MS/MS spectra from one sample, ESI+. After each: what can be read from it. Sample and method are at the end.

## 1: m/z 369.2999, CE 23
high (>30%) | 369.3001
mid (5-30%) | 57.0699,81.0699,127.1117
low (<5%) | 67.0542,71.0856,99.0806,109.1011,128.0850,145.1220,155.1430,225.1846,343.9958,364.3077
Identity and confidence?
Composition C22H41O4+; not identified further. Class: Fatty Acyls. Possibly formed in the source. Confidence 1.00. tR 9.7 min.
Assigned peaks: 57.0699 C4H9+ | 67.0542 C5H7+ | 71.0856 C5H11+ | 81.0699 C6H9+ | 99.0806 C6H11O+ | 109.1011 C8H13+ | 127.1117 C8H15O+ | 225.1846 C14H25O2+ loss of C8H16O2 | 369.3001 precursor

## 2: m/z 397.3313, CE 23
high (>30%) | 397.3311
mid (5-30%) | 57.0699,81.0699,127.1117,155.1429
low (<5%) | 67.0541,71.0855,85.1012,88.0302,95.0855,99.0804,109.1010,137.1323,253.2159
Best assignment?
Composition C24H45O4+; not identified further. Class: Fatty Acyls. Possibly formed in the source. Confidence 0.99. tR 9.7 min.
Assigned peaks: 57.0699 C4H9+ | 67.0541 C5H7+ | 71.0855 C5H11+ | 81.0699 C6H9+ | 85.1012 C6H13+ | 95.0855 C7H11+ | 99.0804 C6H11O+ | 109.1010 C8H13+ | 127.1117 C8H15O+ | 137.1323 C10H17+ | 155.1429 C10H19O+ | 253.2159 C16H29O2+ loss of C8H16O2 | 397.3311 precursor

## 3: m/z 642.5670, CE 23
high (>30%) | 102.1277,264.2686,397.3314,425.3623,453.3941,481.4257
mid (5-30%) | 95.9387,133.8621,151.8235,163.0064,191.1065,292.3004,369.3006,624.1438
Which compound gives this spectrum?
Composition C38H76NO6+; not identified further. Class: Glycerolipids. Confidence 0.98. tR 9.8 min.
Assigned peaks: 191.1065 C12H15O2+ | 264.2686 C18H34N+ | 292.3004 C20H38N+ | 369.3006 C22H41O4+ | 397.3314 C24H45O4+ | 425.3623 C26H49O4+ | 453.3941 C28H53O4+ loss of C10H23NO2 | 481.4257 C30H57O4+ loss of C8H19NO2

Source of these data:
Sample origin: Homo sapiens
Acquired on: Thermo Orbitrap Exploris 240
Preparation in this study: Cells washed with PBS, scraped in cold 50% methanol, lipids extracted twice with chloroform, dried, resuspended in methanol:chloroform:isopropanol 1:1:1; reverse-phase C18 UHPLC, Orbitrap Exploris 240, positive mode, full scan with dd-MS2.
Material: cultured fibroblast cells
Time: 48 hours post infection
Treatment: mock infection
Strain: HFF-hTERT fibroblasts
Sample metadata: infection status: Uninfected
Data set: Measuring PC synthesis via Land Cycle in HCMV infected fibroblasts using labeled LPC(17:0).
